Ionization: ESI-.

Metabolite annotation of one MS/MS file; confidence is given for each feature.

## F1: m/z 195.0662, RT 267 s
(107.0503,11) C7H7O- (C3H4O3 lost)
(109.0660,36) C7H9O- (C3H2O3 lost)
(122.0375,11) C7H6O2-•
(133.0661,100) C9H9O- (CH2O3 lost)
(151.0766,44) C9H11O2- (CO2 lost)
(151.1131,12)
(195.0665,79) C10H11O4- (precursor)
Call: The ion is C10H11O4-.

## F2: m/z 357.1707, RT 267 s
(195.0662,100) C10H11O4-
(196.0695,12)
(285.1132,39) C17H17O4- (C4H8O lost)
(286.1166,7)
(357.1707,40) C21H25O5- (precursor)
Call: The ion is C21H25O5-. Possibly formed in the source.

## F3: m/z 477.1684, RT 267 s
(213.0920,20) C14H13O2-
(379.1917,52) C24H27O4- (CH3ClO3 lost)
(441.1921,100) C25H29O7- (HCl lost)
(477.1662,71) C25H30ClO7- (precursor)
Call: The ion is C25H30ClO7-.

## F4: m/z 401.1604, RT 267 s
(109.0660,12) C7H9O-
(151.0765,22) C9H11O2-
(195.0664,100) C10H11O4-
(295.1700,5) C20H23O2-
(339.1601,4)
(357.1706,10) C21H25O5- (CO2 lost)
(401.1562,15) C22H25O7- (precursor)
Call: The ion is C22H25O7-.

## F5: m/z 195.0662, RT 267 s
(108.0218,43) C6H4O2-•
(109.0659,42) C7H9O- (C3H2O3 lost)
(122.0374,79) C7H6O2-•
(133.0660,100) C9H9O- (CH2O3 lost)
(151.0401,56) C8H7O3- (C2H4O lost)
(151.0765,52) C9H11O2- (CO2 lost)
(167.0351,36) C8H7O4- (C2H4 lost)
(195.0662,84) C10H11O4- (precursor)
Call: The ion is C10H11O4-.

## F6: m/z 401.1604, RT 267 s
(109.0659,28) C7H9O-
(122.0375,9)
(133.0659,12) C9H9O-
(151.0765,32) C9H11O2-
(195.0665,100) C10H11O4-
Call: The ion is C22H25O7-.

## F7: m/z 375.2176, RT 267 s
(257.1910,21) C18H25O-
(313.2173,26) C21H29O2- (CH2O3 lost)
(331.2281,100) C21H31O3- (CO2 lost)
(375.2179,22) C22H31O5- (precursor)
Call: Ion C22H31O5-, likely [M-H]- of C22H32O5; structure open.

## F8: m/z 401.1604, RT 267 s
(109.0658,12) C7H9O-
(151.0762,21) C9H11O2-
(195.0660,100) C10H11O4-
(295.1700,5) C20H23O2-
(357.1704,10) C21H25O5- (CO2 lost)
(401.1592,12) C22H25O7- (precursor)
Call: The ion is C22H25O7-.

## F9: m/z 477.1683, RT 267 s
(195.0664,3) C10H11O4-
(213.0923,3) C14H13O2-
(379.1916,14) C24H27O4- (CH3ClO3 lost)
(423.1816,5) C25H27O6- (H3ClO lost)
(441.1921,32) C25H29O7- (HCl lost)
(477.1683,100) C25H30ClO7- (precursor)
Call: The ion is C25H30ClO7-.

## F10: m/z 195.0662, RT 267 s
(109.0659,38) C7H9O- (C3H2O3 lost)
(133.0659,71) C9H9O- (CH2O3 lost)
(151.0395,16) C8H7O3- (C2H4O lost)
(151.0765,59) C9H11O2- (CO2 lost)
(195.0665,100) C10H11O4- (precursor)
Call: Ion C10H11O4-, likely [M-H]- of C10H12O4; structure open.

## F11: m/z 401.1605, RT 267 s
(109.0659,12) C7H9O-
(151.0766,22) C9H11O2-
(195.0665,100) C10H11O4-
(295.1701,5) C20H23O2-
(357.1707,10) C21H25O5- (CO2 lost)
(401.1549,11)
Call: The ion is C22H25O7-. Likely class: Depsides and depsidones.

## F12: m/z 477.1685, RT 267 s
(195.0667,2) C10H11O4-
(213.0921,3) C14H13O2-
(361.1813,2) C24H25O3-
(379.1916,12) C24H27O4- (CH3ClO3 lost)
(423.1817,4) C25H27O6- (H3ClO lost)
(441.1921,25) C25H29O7- (HCl lost)
(477.1683,100) C25H30ClO7- (precursor)
Call: The ion is C25H30ClO7-.

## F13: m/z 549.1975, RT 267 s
(73.0293,34) C3H5O2-
(117.0194,100) C4H5O4-
(359.1865,52) C21H27O5-
(503.1924,51) C26H31O10- (CH2O2 lost)
Call: The ion is C27H33O12-.

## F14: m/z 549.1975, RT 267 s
(73.0293,10) C3H5O2-
(117.0194,69) C4H5O4-
(359.1865,33) C21H27O5-
(503.1927,100) C26H31O10- (CH2O2 lost)
(549.1965,41) C27H33O12- (precursor)
Call: The ion is C27H33O12-.

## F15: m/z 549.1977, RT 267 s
(73.0293,32) C3H5O2-
(117.0194,100) C4H5O4-
(359.1865,60) C21H27O5-
(503.1927,42) C26H31O10- (CH2O2 lost)
Call: The ion is C27H33O12-.

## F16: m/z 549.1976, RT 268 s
(73.0292,12) C3H5O2-
(117.0194,85) C4H5O4-
(359.1866,42) C21H27O5-
(503.1927,100) C26H31O10- (CH2O2 lost)
(549.1956,29) C27H33O12- (precursor)
Call: The ion is C27H33O12-.

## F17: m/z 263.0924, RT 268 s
(108.0218,9)
(109.0296,8) C6H5O2-
(122.0373,23) C7H6O2-•
(123.0451,30) C7H7O2-
(151.0400,100) C8H7O3-
(167.0349,20) C8H7O4- (C6H8O lost)
(194.0218,9)
(195.0299,68) C9H7O5- (C5H8 lost)
(263.0925,64) C14H15O5- (precursor)
Call: The ion is C14H15O5-.

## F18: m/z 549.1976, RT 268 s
(117.0195,76) C4H5O4-
(359.1867,37) C21H27O5-
(503.1927,100) C26H31O10- (CH2O2 lost)
(549.1995,38) C27H33O12- (precursor)
Call: The ion is C27H33O12-.

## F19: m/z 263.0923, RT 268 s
(123.0452,7) C7H7O2-
(151.0401,62) C8H7O3-
(167.0350,12) C8H7O4- (C6H8O lost)
(194.0221,11) C9H6O5-•
(195.0300,99) C9H7O5- (C5H8 lost)
(263.0927,100) C14H15O5- (precursor)
Call: The ion is C14H15O5-.

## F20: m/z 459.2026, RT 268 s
(71.0136,1) C3H3O2-
(73.0292,3) C3H5O2-
(117.0192,13) C4H5O4-
(209.1730,1)
(239.1443,1) C17H19O-
(282.1622,1)
(297.1864,4) C20H25O2-
(299.1649,1) C19H23O3-
(341.1750,4) C21H25O4-
(341.2136,2)
(353.2123,4) C23H29O3-
(441.1920,15) C25H29O7- (H2O lost)
(459.2027,100) C25H31O8- (precursor)
Call: The ion is C25H31O8-.

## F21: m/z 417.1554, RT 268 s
(68.9979,10) C3HO2-
(117.0194,4) C4H5O4-
(273.1500,5) C17H21O3-
(317.1389,3) C18H21O5-
(329.1759,3) C20H25O4- (C2O4 lost)
(417.1551,100) C22H25O8- (precursor)
Call: Ion C22H25O8-, likely [M-H]- of C22H26O8; structure open.

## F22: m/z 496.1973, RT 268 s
(109.0295,20) C6H5O2-
(137.0244,100) C7H5O3-
(175.0274,53) C9H5NO3-•
(207.0662,59) C11H11O4-
(334.1085,39) C20H16NO4-
(351.1112,47) C20H17NO5-•
(366.1345,92) C21H20NO5-
(427.1270,38) C22H21NO8-•
(496.1946,30) C27H30NO8- (precursor)
Call: Tentative composition C27H30NO8-.
